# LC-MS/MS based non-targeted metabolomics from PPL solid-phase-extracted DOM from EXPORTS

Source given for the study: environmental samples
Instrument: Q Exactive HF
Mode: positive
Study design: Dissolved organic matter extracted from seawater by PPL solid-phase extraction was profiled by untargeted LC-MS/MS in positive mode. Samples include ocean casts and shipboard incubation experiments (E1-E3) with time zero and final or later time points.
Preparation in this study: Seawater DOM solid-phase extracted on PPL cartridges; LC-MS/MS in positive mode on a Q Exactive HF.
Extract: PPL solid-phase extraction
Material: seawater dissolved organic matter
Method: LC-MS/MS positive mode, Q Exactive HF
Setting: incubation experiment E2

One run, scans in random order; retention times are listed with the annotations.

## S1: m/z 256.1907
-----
245.175=88
238.181=56 [C14H24NO2+ (loss of H2O)]
202.247=47
181.159=58 [C12H21O+ (loss of C2H5NO2)]
163.148=66 [C12H19+ (loss of C2H7NO3)]
150.849=45
95.085=53 [C7H11+ (loss of C7H15NO3)]
88.076=100 [C4H10NO+ (loss of C10H16O2)]
83.086=50 [C6H11+ (loss of C8H15NO3)]
74.097=78 [C4H12N+ (loss of C10H14O3)]
71.086=44 [C5H11+ (loss of C9H15NO3)]
57.071=51 [C4H9+ (loss of C10H17NO3)]
-----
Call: Composition C14H26NO3+; not identified further. RT = 7.38 min

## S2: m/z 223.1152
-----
223.115=46 [C13H19OS+ precursor]
205.105=17 [C13H17S+ (loss of H2O)]
205.086=3
190.081=3
177.073=71 [C11H13S+ (loss of C2H6O)]
176.066=17 [C11H12S+•]
172.125=54 [C13H16+•]
163.058=100 [C10H11S+ (loss of C3H8O)]
162.049=8
157.101=10 [C12H13+ (loss of CH6OS)]
151.058=20 [C9H11S+ (loss of C4H8O)]
148.034=3
123.080=4 [C8H11O+ (loss of C5H8S)]
109.101=6 [C8H13+ (loss of C5H6OS)]
107.086=5 [C8H11+ (loss of C5H8OS)]
73.066=7 [C4H9O+ (loss of C9H10S)]
-----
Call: Composition C13H19OS+; not identified further. Class: Thiophenols. RT = 7.14 min

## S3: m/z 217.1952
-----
217.195=100 [C16H25+ precursor]
199.148=14
175.148=13 [C13H19+ (loss of C3H6)]
175.112=20
171.116=13
161.132=33 [C12H17+ (loss of C4H8)]
161.096=19
157.101=25
153.937=15
147.117=42 [C11H15+ (loss of C5H10)]
147.081=15
143.086=19
135.927=17
135.117=15 [C10H15+ (loss of C6H10)]
133.101=54 [C10H13+ (loss of C6H12)]
121.102=20 [C9H13+ (loss of C7H12)]
119.086=43 [C9H11+ (loss of C7H14)]
109.102=13 [C8H13+ (loss of C8H12)]
107.086=11 [C8H11+ (loss of C8H14)]
105.070=27 [C8H9+ (loss of C8H16)]
95.086=26 [C7H11+ (loss of C9H14)]
93.071=17 [C7H9+ (loss of C9H16)]
91.055=22 [C7H7+ (loss of C9H18)]
81.071=15 [C6H9+ (loss of C10H16)]
80.948=16
69.071=9 [C5H9+ (loss of C11H16)]
67.055=10 [C5H7+ (loss of C11H18)]
57.071=13 [C4H9+ (loss of C12H16)]
-----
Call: Composition C16H25+; not identified further. RT = 10.30 min

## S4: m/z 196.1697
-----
196.170=100 [C12H22NO+ precursor]
172.992=5
114.092=25 [C6H12NO+ (loss of C6H10)]
83.086=5 [C6H11+ (loss of C6H11NO)]
70.065=2 [C4H8N+ (loss of C8H14O)]
-----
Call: C12H22NO+; most likely C12H21NO as [M+H]+. No structure assigned. RT = 7.59 min

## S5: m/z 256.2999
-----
256.300=100 [C17H38N+ precursor]
251.107=12
198.151=3
197.765=3
170.155=4
144.175=21 [C9H22N+ (loss of C8H16)]
131.974=4
113.964=8
88.077=4
86.068=3
80.948=5
74.097=6 [C4H12N+ (loss of C13H26)]
72.938=3
71.086=24 [C5H11+ (loss of C12H27N)]
66.050=3
57.071=17 [C4H9+ (loss of C13H29N)]
-----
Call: Composition C17H38N+; not identified further. Class: Organonitrogen compounds. RT = 7.45 min

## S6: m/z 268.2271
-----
268.227=78 [C16H30NO2+ precursor]
222.221=55 [C15H28N+ (loss of CH2O2)]
221.905=45
220.023=24
205.195=26 [C15H25+ (loss of CH5NO2)]
180.175=20 [C12H22N+ (loss of C4H8O2)]
166.159=46 [C11H20N+ (loss of C5H10O2)]
152.143=33 [C10H18N+ (loss of C6H12O2)]
135.117=39 [C10H15+ (loss of C6H15NO2)]
124.112=18 [C8H14N+ (loss of C8H16O2)]
123.117=41 [C9H15+ (loss of C7H15NO2)]
121.101=42 [C9H13+ (loss of C7H17NO2)]
111.117=20 [C8H15+ (loss of C8H15NO2)]
111.080=20 [C7H11O+ (loss of C9H19NO)]
109.101=57 [C8H13+ (loss of C8H17NO2)]
107.086=25 [C8H11+ (loss of C8H19NO2)]
97.101=39 [C7H13+ (loss of C9H17NO2)]
95.086=100 [C7H11+ (loss of C9H19NO2)]
93.070=23 [C7H9+ (loss of C9H21NO2)]
85.102=30 [C6H13+ (loss of C10H17NO2)]
83.086=76 [C6H11+ (loss of C10H19NO2)]
81.070=83 [C6H9+ (loss of C10H21NO2)]
79.055=23 [C6H7+ (loss of C10H23NO2)]
71.086=86 [C5H11+ (loss of C11H19NO2)]
69.071=82 [C5H9+ (loss of C11H21NO2)]
67.055=58 [C5H7+]
57.071=88 [C4H9+]
55.055=27 [C4H7+]
-----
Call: Composition C16H30NO2+; not identified further. RT = 8.92 min.
Structure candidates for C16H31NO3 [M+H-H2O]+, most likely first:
Gly-C14:0, CCCCCCCCCCCCCC(=O)NCC(=O)O (0.19)
none of these (0.81)

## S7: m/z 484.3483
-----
448.297=4
354.971=5
178.865=4
139.935=4
101.060=100 [C5H9O2+]
96.091=4
96.085=4
74.097=43
59.050=11 [C3H7O+]
-----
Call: Composition C23H50NO9+; not identified further. RT = 8.00 min

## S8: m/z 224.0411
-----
224.040=18 [C7H14NO3S2+ precursor]
201.018=4
200.971=6
177.956=11
159.947=5
155.975=19
138.004=61 [C3H8NOS2+ (loss of C4H6O2)]
137.964=4
137.935=3
119.994=33 [C3H6NS2+ (loss of C4H8O3)]
104.017=4 [C3H6NOS+ (loss of C4H8O2S)]
88.022=97 [C3H6NS+ (loss of C4H8O3S)]
87.045=100 [C4H7O2+ (loss of C3H7NOS2)]
55.018=9 [C3H3O+ (loss of C4H11NO2S2)]
-----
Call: C7H14NO3S2+; most likely C7H13NO3S2 as [M+H]+. No structure assigned. Class: Carboxylic acids and derivatives. RT = 6.72 min
